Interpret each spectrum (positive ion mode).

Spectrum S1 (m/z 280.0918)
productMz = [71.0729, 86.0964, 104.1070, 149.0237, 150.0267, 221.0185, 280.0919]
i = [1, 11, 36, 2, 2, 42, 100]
[M+Na]+ of C8H20NO6P: Glycero-3-phosphocholine, C[N+](C)(C)CCOP(=O)([O-])OCC(O)CO. Likely class: Glycerophospholipids. Elutes at 103 s.
Peak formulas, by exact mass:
- 86.0964: C5H12N+ (C3H8NaO6P lost)
- 104.1070: C5H14NO+ choline
- 221.0185: C5H11NaO6P+ (C3H9N lost)
- 280.0919: precursor
Structure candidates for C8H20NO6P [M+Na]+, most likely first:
- Glycero-3-phosphocholine, C[N+](C)(C)CCOP(=O)([O-])OCC(O)CO (98%)
- something else (2%)

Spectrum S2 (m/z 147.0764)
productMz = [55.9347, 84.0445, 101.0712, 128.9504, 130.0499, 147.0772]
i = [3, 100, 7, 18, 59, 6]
[M+H]+ of Glutamine (C5H10N2O3); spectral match. N=C(O)CCC(N)C(=O)O. (Carboxylic acids and derivatives). Elutes at 103 s.
Peak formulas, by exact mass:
- 84.0445: C4H6NO+ (CH5NO2 lost)
- 101.0712: C4H9N2O+ (CH2O2 lost)
- 130.0499: C5H8NO3+ (NH3 lost)
- 147.0772: precursor

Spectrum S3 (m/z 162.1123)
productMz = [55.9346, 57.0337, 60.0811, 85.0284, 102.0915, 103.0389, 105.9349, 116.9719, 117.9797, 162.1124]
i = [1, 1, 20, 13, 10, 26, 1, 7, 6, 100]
The ion is C7H16NO3+. Likely class: Organonitrogen compounds. Elutes at 104 s.
Peak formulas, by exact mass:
- 57.0337: C3H5O+ (C4H11NO2 lost)
- 60.0811: C3H10N+ (C4H6O3 lost)
- 85.0284: C4H5O2+ (C3H11NO lost)
- 102.0915: C5H12NO+ (C2H4O2 lost)
- 103.0389: C4H7O3+ (C3H9N lost)
- 162.1124: precursor

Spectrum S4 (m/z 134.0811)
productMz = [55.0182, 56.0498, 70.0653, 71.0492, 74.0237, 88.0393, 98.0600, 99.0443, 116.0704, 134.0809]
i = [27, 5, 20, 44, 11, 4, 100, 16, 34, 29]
Ion C5H12NO3+, likely [M+H]+ of C5H11NO3; structure open. Elutes at 105 s.
Peak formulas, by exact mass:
- 55.0182: C3H3O+ (C2H9NO2 lost)
- 56.0498: C3H6N+ (C2H6O3 lost)
- 70.0653: C4H8N+ (CH2O2 + H2O lost)
- 71.0492: C4H7O+ (CH5NO2 lost)
- 74.0237: C2H4NO2+ (C3H8O lost)
- 98.0600: C5H8NO+ (2 H2O lost)
- 99.0443: C5H7O2+ (H2O + NH3 lost)
- 116.0704: C5H10NO2+ (H2O lost)
- 134.0809: precursor
Structure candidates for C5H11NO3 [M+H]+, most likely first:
- 5-amino-4-hydroxypentanoic acid, NCC(O)CCC(=O)O (9%)
- 4-amino-5-hydroxypentanoic acid, NC(CO)CCC(=O)O (5%)
- something else (86%)

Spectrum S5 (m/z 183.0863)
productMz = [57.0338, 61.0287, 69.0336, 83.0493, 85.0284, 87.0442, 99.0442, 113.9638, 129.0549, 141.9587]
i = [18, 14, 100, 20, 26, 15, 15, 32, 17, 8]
Level 3: C6H14O6 | [M+H]+ | Mannitol or isomer | OCC(O)C(O)C(O)C(O)CO A positional isomer or stereoisomer could give the same spectrum. Elutes at 106 s.
Peak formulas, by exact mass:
- 57.0338: C3H5O+ (C3H10O5 lost)
- 61.0287: C2H5O2+ (C4H10O4 lost)
- 69.0336: C4H5O+ (C2H10O5 lost)
- 83.0493: C5H7O+ (CH8O5 lost)
- 85.0284: C4H5O2+ (C2H10O4 lost)
- 87.0442: C4H7O2+ (C2H8O4 lost)
- 99.0442: C5H7O2+ (CH8O4 lost)
- 129.0549: C6H9O3+ (3 H2O lost)

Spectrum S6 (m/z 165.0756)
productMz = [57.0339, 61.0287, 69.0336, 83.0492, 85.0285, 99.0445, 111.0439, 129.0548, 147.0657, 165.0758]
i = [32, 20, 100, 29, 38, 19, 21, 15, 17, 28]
The ion is C6H13O5+. Likely class: Organooxygen compounds. Elutes at 106 s.
Peak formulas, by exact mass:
- 57.0339: C3H5O+ (C3H8O4 lost)
- 61.0287: C2H5O2+ (C4H8O3 lost)
- 69.0336: C4H5O+ (C2H8O4 lost)
- 83.0492: C5H7O+ (CH6O4 lost)
- 85.0285: C4H5O2+ (C2H8O3 lost)
- 99.0445: C5H7O2+ (CH6O3 lost)
- 111.0439: C6H7O2+ (3 H2O lost)
- 129.0548: C6H9O3+ (2 H2O lost)
- 147.0657: C6H11O4+ (H2O lost)
- 165.0758: precursor

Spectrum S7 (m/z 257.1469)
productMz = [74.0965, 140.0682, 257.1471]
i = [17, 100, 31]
The ion is C10H22N2NaO4+. Likely class: Carboxylic acids and derivatives. Elutes at 108 s.
Peak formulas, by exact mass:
- 74.0965: C4H12N+ (C6H10NNaO4 lost)
- 140.0682: C5H11NNaO2+ (C5H11NO2 lost)
- 257.1471: precursor

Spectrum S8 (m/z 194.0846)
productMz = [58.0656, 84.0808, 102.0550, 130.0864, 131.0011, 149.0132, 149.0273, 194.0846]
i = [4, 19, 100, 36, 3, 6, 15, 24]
Ion C7H16NO3S+, likely [M+H]+ of C7H15NO3S; structure open. Elutes at 111 s.
Peak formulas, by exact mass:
- 58.0656: C3H8N+ (C4H8O3S lost)
- 84.0808: C5H10N+ (C2H6O3S lost)
- 102.0550: C4H8NO2+ (C3H8OS lost)
- 130.0864: C6H12NO2+ (CH4OS lost)
- 149.0273: C5H9O3S+ (C2H7N lost)
- 194.0846: precursor
Structure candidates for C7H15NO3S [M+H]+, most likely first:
- CCNC(CCS(C)=O)C(=O)O (in silico) (19%)
- something else (81%)

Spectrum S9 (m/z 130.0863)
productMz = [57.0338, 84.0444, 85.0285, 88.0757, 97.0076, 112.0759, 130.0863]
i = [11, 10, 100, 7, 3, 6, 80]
The ion is C6H12NO2+. Elutes at 298 s.
Peak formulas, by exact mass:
- 57.0338: C3H5O+ (C3H7NO lost)
- 84.0444: C4H6NO+ (C2H6O lost)
- 85.0285: C4H5O2+ (C2H7N lost)
- 88.0757: C4H10NO+ (C2H2O lost)
- 112.0759: C6H10NO+ (H2O lost)
- 130.0863: precursor
Structure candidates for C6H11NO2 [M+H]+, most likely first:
- N-ethyl-4-hydroxybut-2-enamide, CCNC(=O)C=CCO (15%)
- something else (85%)

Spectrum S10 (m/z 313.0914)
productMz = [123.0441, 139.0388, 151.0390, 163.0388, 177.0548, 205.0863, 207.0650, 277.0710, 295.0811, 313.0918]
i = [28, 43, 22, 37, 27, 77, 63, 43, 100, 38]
The ion is C14H17O8+. Elutes at 346 s.
Peak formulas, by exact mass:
- 123.0441: C7H7O2+ (C7H10O6 lost)
- 139.0388: C7H7O3+ (C7H10O5 lost)
- 151.0390: C8H7O3+ (C6H10O5 lost)
- 163.0388: C9H7O3+ (C5H10O5 lost)
- 177.0548: C10H9O3+ (C4H8O5 lost)
- 205.0863: C12H13O3+ (C2H4O5 lost)
- 207.0650: C11H11O4+ (C3H6O4 lost)
- 277.0710: C14H13O6+ (2 H2O lost)
- 295.0811: C14H15O7+ (H2O lost)
- 313.0918: precursor

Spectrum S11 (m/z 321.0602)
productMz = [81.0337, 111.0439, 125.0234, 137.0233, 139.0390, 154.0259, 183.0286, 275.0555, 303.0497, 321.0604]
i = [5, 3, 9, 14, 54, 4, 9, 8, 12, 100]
The ion is C15H13O8+. Likely class: Benzopyrans. Elutes at 359 s.
Peak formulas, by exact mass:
- 81.0337: C5H5O+
- 111.0439: C6H7O2+
- 125.0234: C6H5O3+ (C9H8O5 lost)
- 137.0233: C7H5O3+ (C8H8O5 lost)
- 139.0390: C7H7O3+ (C8H6O5 lost)
- 183.0286: C8H7O5+ (C7H6O3 lost)
- 275.0555: C14H11O6+ (CH2O2 lost)
- 303.0497: C15H11O7+ (H2O lost)
- 321.0604: precursor

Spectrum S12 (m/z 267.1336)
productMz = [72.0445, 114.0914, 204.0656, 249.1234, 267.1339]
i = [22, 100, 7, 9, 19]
Ion C13H19N2O4+, likely [M+H]+ of C13H18N2O4; structure open. Elutes at 361 s.
Peak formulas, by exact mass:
- 72.0445: C3H6NO+ (C10H13NO3 lost)
- 114.0914: C6H12NO+ (C7H7NO3 lost)
- 204.0656: C11H10NO3+ (C2H9NO lost)
- 249.1234: C13H17N2O3+ (H2O lost)
- 267.1339: precursor

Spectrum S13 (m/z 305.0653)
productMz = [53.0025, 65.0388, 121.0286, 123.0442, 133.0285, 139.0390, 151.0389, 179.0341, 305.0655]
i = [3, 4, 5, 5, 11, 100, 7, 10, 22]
Level 3: related to the [M+H]+ ion of teadenol A, C=C1C=C(C(=O)O)OC2Cc3c(O)cc(O)cc3OC12, with +CO (+27.9949 Da). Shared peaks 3, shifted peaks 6. So [M+H]+ of C15H12O7. Treat the relationship as a lead only. Elutes at 368 s.
Peak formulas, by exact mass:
- 65.0388: C5H5+
- 121.0286: C7H5O2+ (C8H8O5 lost)
- 123.0442: C7H7O2+ (C8H6O5 lost)
- 133.0285: C8H5O2+ (C7H8O5 lost)
- 139.0390: C7H7O3+ (C8H6O4 lost)
- 151.0389: C8H7O3+ (C7H6O4 lost)
- 179.0341: C9H7O4+ (C6H6O3 lost)
- 305.0655: precursor

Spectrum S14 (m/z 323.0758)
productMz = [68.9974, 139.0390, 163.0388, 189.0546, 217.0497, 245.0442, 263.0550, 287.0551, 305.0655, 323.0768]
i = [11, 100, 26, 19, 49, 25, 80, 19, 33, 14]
Ion C15H15O8+, likely [M+H]+ of C15H14O8; structure open. Likely class: Benzopyrans. Elutes at 384 s.
Peak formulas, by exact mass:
- 68.9974: C3HO2+
- 139.0390: C7H7O3+ (C8H8O5 lost)
- 163.0388: C9H7O3+ (C6H8O5 lost)
- 189.0546: C11H9O3+ (C4H6O5 lost)
- 217.0497: C12H9O4+ (C3H6O4 lost)
- 245.0442: C13H9O5+ (C2H6O3 lost)
- 263.0550: C13H11O6+ (C2H4O2 lost)
- 287.0551: C15H11O6+ (2 H2O lost)
- 305.0655: C15H13O7+ (H2O lost)
- 323.0768: precursor
Structure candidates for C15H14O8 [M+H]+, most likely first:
- O=C(O)CC1OC(=O)C=C1C1Oc2cc(O)cc(O)c2CC1O (21%)
- O=C(O)CC12OC(=O)CC1OC1Cc3c(O)cc(O)cc3OC12 (10%)
- O=C1C=C(C2Oc3cc(O)cc(O)c3CC2O)CC(C(=O)O)O1 (4%)
- something else (65%)

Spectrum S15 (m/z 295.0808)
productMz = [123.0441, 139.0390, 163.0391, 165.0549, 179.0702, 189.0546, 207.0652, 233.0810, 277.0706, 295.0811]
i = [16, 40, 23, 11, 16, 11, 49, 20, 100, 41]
Ion C14H15O7+, likely [M+H]+ of C14H14O7; structure open. Elutes at 429 s.
Peak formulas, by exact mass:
- 123.0441: C7H7O2+ (C7H8O5 lost)
- 139.0390: C7H7O3+ (C7H8O4 lost)
- 163.0391: C9H7O3+ (C5H8O4 lost)
- 165.0549: C9H9O3+ (C5H6O4 lost)
- 179.0702: C10H11O3+ (C4H4O4 lost)
- 189.0546: C11H9O3+ (C3H6O4 lost)
- 207.0652: C11H11O4+ (C3H4O3 lost)
- 233.0810: C13H13O4+ (CH2O3 lost)
- 277.0706: C14H13O6+ (H2O lost)
- 295.0811: precursor

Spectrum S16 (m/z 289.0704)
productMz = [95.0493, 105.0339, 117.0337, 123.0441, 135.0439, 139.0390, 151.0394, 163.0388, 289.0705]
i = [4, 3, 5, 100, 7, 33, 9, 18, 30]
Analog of 3`,4,4`,5,7-Pentahydroxyflavan (Oc1cc(O)c2c(c1)OC(c1ccc(O)c(O)c1)CC2O); mass difference -2.0157, -H2. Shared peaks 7, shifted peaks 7. That gives C15H12O6 ([M+H]+). The formula is firmer than the structure. Elutes at 469 s.
Peak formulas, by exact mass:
- 95.0493: C6H7O+ (C9H6O5 lost)
- 117.0337: C8H5O+ (C7H8O5 lost)
- 123.0441: C7H7O2+ (C8H6O4 lost)
- 135.0439: C8H7O2+ (C7H6O4 lost)
- 139.0390: C7H7O3+ (C8H6O3 lost)
- 151.0394: C8H7O3+ (C7H6O3 lost)
- 163.0388: C9H7O3+ (C6H6O3 lost)
- 289.0705: precursor

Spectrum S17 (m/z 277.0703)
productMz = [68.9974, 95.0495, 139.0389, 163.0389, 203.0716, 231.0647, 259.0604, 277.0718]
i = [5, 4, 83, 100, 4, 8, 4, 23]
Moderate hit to teadenol A, C=C1C=C(C(=O)O)OC2Cc3c(O)cc(O)cc3OC12; C14H12O6 as [M+H]+. The formula is firmer than the structure. (Benzopyrans). Elutes at 512 s.
Peak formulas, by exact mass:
- 68.9974: C3HO2+
- 95.0495: C6H7O+ (C8H6O5 lost)
- 139.0389: C7H7O3+ (C7H6O3 lost)
- 163.0389: C9H7O3+ (C5H6O3 lost)
- 231.0647: C13H11O4+ (CH2O2 lost)
- 259.0604: C14H11O5+ (H2O lost)
- 277.0718: precursor

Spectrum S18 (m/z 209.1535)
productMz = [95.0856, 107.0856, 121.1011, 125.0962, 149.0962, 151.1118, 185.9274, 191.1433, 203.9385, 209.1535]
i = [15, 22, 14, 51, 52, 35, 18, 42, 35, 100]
The ion is C13H21O2+. Elutes at 666 s.
Peak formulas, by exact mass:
- 95.0856: C7H11+ (C6H10O2 lost)
- 107.0856: C8H11+ (C5H10O2 lost)
- 121.1011: C9H13+ (C4H8O2 lost)
- 125.0962: C8H13O+ (C5H8O lost)
- 149.0962: C10H13O+ (C3H8O lost)
- 151.1118: C10H15O+ (C3H6O lost)
- 191.1433: C13H19O+ (H2O lost)
- 209.1535: precursor

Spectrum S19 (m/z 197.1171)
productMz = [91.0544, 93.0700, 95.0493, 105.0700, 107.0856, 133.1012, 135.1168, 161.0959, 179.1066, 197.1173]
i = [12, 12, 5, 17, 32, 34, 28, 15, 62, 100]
Neutral formula C11H16O3 ([M+H]+); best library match Loliolide, SMILES CC1(C)CC(O)CC2(C)OC(=O)C=C12. (Organoheterocyclic compounds / Benzofurans). Elutes at 745 s.
Peak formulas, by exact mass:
- 91.0544: C7H7+ (C4H10O3 lost)
- 93.0700: C7H9+ (C4H8O3 lost)
- 95.0493: C6H7O+ (C5H10O2 lost)
- 105.0700: C8H9+ (C3H8O3 lost)
- 107.0856: C8H11+ (C3H6O3 lost)
- 133.1012: C10H13+ (CH2O2 + H2O lost)
- 135.1168: C10H15+ (CH2O3 lost)
- 161.0959: C11H13O+ (2 H2O lost)
- 179.1066: C11H15O2+ (H2O lost)
- 197.1173: precursor

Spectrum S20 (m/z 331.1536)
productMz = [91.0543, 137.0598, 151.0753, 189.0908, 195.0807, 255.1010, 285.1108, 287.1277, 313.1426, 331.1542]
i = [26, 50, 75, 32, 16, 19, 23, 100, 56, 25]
The ion is C19H23O5+. Elutes at 947 s.
Peak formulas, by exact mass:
- 91.0543: C7H7+
- 137.0598: C8H9O2+ (C11H14O3 lost)
- 151.0753: C9H11O2+ (C10H12O3 lost)
- 189.0908: C12H13O2+ (C7H10O3 lost)
- 195.0807: C14H11O+ (C5H12O4 lost)
- 255.1010: C16H15O3+ (C3H8O2 lost)
- 287.1277: C17H19O4+ (C2H4O lost)
- 313.1426: C19H21O4+ (H2O lost)
- 331.1542: precursor

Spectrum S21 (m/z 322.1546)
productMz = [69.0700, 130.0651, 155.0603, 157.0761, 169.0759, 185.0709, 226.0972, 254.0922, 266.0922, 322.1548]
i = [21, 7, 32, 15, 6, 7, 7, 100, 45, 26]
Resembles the [M+H]+ spectrum of neoechinulin A (C=CC(C)(C)c1[nH]c2ccccc2c1C=C1NC(=O)C(C)NC1=O, m/z 324.1707); the precursor differs by -H2. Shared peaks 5, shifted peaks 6. Ion C19H20N3O2+, neutral C19H19N3O2. Suggests two fewer hydrogens (one more ring or double bond). The formula is firmer than the structure. Elutes at 1017 s.
Peak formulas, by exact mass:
- 69.0700: C5H9+
- 130.0651: C9H8N+ (C10H12N2O2 lost)
- 155.0603: C10H7N2+ (C9H13NO2 lost)
- 157.0761: C10H9N2+ (C9H11NO2 lost)
- 169.0759: C11H9N2+ (C8H11NO2 lost)
- 185.0709: C11H9N2O+ (C8H11NO lost)
- 226.0972: C13H12N3O+ (C6H8O lost)
- 254.0922: C14H12N3O2+ (C5H8 lost)
- 266.0922: C15H12N3O2+ (C4H8 lost)
- 322.1548: precursor

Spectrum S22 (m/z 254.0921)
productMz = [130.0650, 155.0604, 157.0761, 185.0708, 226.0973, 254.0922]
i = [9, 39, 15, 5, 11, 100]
The ion is C14H12N3O2+. Co-elutes with S21, which gives this ion as a fragment: possibly formed in the source. Elutes at 1018 s.
Peak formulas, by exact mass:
- 130.0650: C9H8N+ (C5H4N2O2 lost)
- 155.0604: C10H7N2+ (C4H5NO2 lost)
- 157.0761: C10H9N2+ (C4H3NO2 lost)
- 185.0708: C11H9N2O+ (C3H3NO lost)
- 226.0973: C13H12N3O+ (CO lost)
- 254.0922: precursor

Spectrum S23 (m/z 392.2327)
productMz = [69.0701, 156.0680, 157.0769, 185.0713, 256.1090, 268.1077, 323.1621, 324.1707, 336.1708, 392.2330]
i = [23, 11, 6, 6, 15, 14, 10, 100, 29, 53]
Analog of neoechinulin A (C=CC(C)(C)c1[nH]c2ccccc2c1C=C1NC(=O)C(C)NC1=O); mass difference +68.0626, +C5H8. 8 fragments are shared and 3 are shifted. Likely C24H29N3O2, observed as [M+H]+. Likely change: a prenyl unit added. The link is tentative. Elutes at 1071 s.
Peak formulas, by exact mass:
- 69.0701: C5H9+
- 156.0680: C10H8N2+•
- 157.0769: C10H9N2+
- 185.0713: C11H9N2O+
- 256.1090: C14H14N3O2+ (C10H16 lost)
- 268.1077: C15H14N3O2+ (C9H16 lost)
- 323.1621: C19H21N3O2+•
- 324.1707: C19H22N3O2+ (C5H8 lost)
- 336.1708: C20H22N3O2+ (C4H8 lost)
- 392.2330: precursor

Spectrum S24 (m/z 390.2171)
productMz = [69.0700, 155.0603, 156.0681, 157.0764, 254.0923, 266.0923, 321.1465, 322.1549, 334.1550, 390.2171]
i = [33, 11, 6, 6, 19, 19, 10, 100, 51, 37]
Ion C24H28N3O2+, likely [M+H]+ of C24H27N3O2; structure open. Elutes at 1082 s.
Peak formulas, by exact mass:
- 69.0700: C5H9+
- 155.0603: C10H7N2+
- 157.0764: C10H9N2+
- 254.0923: C14H12N3O2+ (C10H16 lost)
- 266.0923: C15H12N3O2+ (C9H16 lost)
- 322.1549: C19H20N3O2+ (C5H8 lost)
- 334.1550: C20H20N3O2+ (C4H8 lost)
- 390.2171: precursor
Structure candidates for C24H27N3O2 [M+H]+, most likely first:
- C=CC(C)(C)c1[nH]c2c(CC=C(C)C)cccc2c1C=c1nc(O)c(=C)[nH]c1=O (11%)
- C=CC(C)(C)c1[nH]c2ccc(CC=C(C)C)cc2c1C=c1nc(O)c(=C)[nH]c1=O (5%)
- something else (84%)

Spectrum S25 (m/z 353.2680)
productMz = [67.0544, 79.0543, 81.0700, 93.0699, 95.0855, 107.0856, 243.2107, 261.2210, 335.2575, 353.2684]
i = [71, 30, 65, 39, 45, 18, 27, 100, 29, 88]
The ion is C21H37O4+. Likely class: Fatty Acyls. Elutes at 1105 s.
Peak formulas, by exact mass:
- 67.0544: C5H7+
- 79.0543: C6H7+
- 81.0700: C6H9+
- 93.0699: C7H9+
- 95.0855: C7H11+
- 107.0856: C8H11+
- 243.2107: C18H27+ (C3H10O4 lost)
- 261.2210: C18H29O+ (C3H8O3 lost)
- 335.2575: C21H35O3+ (H2O lost)
- 353.2684: precursor

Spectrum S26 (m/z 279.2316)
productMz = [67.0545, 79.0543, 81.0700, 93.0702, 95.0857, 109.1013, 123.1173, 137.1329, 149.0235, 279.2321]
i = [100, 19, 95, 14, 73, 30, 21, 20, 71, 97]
The ion is C18H31O2+. Likely class: Fatty Acyls. Elutes at 1114 s.
Peak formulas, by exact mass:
- 67.0545: C5H7+
- 79.0543: C6H7+
- 81.0700: C6H9+ (C12H22O2 lost)
- 93.0702: C7H9+ (C11H22O2 lost)
- 95.0857: C7H11+ (C11H20O2 lost)
- 109.1013: C8H13+ (C10H18O2 lost)
- 123.1173: C9H15+ (C9H16O2 lost)
- 137.1329: C10H17+ (C8H14O2 lost)
- 279.2321: precursor

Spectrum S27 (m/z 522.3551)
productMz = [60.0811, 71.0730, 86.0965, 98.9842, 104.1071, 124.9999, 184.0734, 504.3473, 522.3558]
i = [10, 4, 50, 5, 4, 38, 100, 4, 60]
[M+H]+ of LPC 18:1, C26H52NO7P (rule-based lipid annotation). Elutes at 1139 s.
Peak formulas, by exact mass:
- 60.0811: C3H10N+
- 86.0965: C5H12N+
- 98.9842: H4O4P+
- 104.1071: C5H14NO+
- 124.9999: C2H6O4P+
- 184.0734: C5H15NO4P+
- 522.3558: precursor

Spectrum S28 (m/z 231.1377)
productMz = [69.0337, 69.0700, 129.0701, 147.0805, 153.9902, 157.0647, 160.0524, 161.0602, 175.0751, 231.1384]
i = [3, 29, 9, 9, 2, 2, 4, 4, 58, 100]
The ion is C15H19O2+. Elutes at 1139 s.
Peak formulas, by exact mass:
- 69.0337: C4H5O+ (C11H14O lost)
- 69.0700: C5H9+ (C10H10O2 lost)
- 129.0701: C10H9+ (C5H10O2 lost)
- 147.0805: C10H11O+ (C5H8O lost)
- 161.0602: C10H9O2+ (C5H10 lost)
- 175.0751: C11H11O2+ (C4H8 lost)
- 231.1384: precursor

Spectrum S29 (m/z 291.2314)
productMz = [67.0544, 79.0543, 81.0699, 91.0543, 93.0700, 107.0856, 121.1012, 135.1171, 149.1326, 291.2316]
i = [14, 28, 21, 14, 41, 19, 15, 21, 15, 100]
The ion is C19H31O2+. Likely class: Fatty Acyls. Elutes at 1146 s.
Peak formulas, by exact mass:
- 67.0544: C5H7+
- 79.0543: C6H7+
- 81.0699: C6H9+
- 91.0543: C7H7+
- 93.0700: C7H9+ (C12H22O2 lost)
- 107.0856: C8H11+ (C11H20O2 lost)
- 121.1012: C9H13+ (C10H18O2 lost)
- 135.1171: C10H15+ (C9H16O2 lost)
- 149.1326: C11H17+ (C8H14O2 lost)
- 291.2316: precursor

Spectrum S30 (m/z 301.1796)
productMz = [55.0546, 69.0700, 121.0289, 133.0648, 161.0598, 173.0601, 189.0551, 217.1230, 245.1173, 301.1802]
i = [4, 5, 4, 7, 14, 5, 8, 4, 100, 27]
[M+H]+ of C19H24O3; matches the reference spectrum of CCCC=CC=Cc1c(O)cc(C=CC(C)C)c(O)c1C=O. Isomers are not excluded. Elutes at 1161 s.
Peak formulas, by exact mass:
- 55.0546: C4H7+
- 69.0700: C5H9+
- 121.0289: C7H5O2+ (C12H20O lost)
- 133.0648: C9H9O+ (C10H16O2 lost)
- 161.0598: C10H9O2+ (C9H16O lost)
- 173.0601: C11H9O2+ (C8H16O lost)
- 189.0551: C11H9O3+ (C8H16 lost)
- 217.1230: C14H17O2+ (C5H8O lost)
- 245.1173: C15H17O3+ (C4H8 lost)
- 301.1802: precursor

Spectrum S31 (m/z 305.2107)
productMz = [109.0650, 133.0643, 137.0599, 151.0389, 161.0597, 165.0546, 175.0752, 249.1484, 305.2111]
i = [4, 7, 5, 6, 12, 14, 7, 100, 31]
[M+H]+ of C19H28O3. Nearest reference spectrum Flavoglaucin, CCCCCCCc1c(O)cc(CC=C(C)C)c(O)c1C=O; the fit is partial, so an isomer is as likely. Could also be CCCC=CCCc1c(O)cc(CCC(C)C)c(O)c1C=O. Elutes at 1183 s.
Peak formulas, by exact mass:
- 109.0650: C7H9O+ (C12H20O2 lost)
- 133.0643: C9H9O+ (C10H20O2 lost)
- 137.0599: C8H9O2+ (C11H20O lost)
- 151.0389: C8H7O3+ (C11H22 lost)
- 161.0597: C10H9O2+ (C9H20O lost)
- 165.0546: C9H9O3+ (C10H20 lost)
- 175.0752: C11H11O2+ (C8H18O lost)
- 249.1484: C15H21O3+ (C4H8 lost)
- 305.2111: precursor

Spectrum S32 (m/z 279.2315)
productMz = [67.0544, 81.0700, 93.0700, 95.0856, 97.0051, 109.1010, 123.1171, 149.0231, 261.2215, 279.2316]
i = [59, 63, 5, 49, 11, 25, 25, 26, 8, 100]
The ion is C18H31O2+. Likely class: Fatty Acyls. Elutes at 1188 s.
Peak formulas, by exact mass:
- 67.0544: C5H7+
- 81.0700: C6H9+ (C12H22O2 lost)
- 93.0700: C7H9+ (C11H22O2 lost)
- 95.0856: C7H11+ (C11H20O2 lost)
- 109.1010: C8H13+ (C10H18O2 lost)
- 123.1171: C9H15+ (C9H16O2 lost)
- 261.2215: C18H29O+ (H2O lost)
- 279.2316: precursor

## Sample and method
Run type: pooled QC
Project: Chinese Hunan Fuzhuan brick tea project datasets
Tags: dark tea, solid fermentation, Fuzhuan brick tea
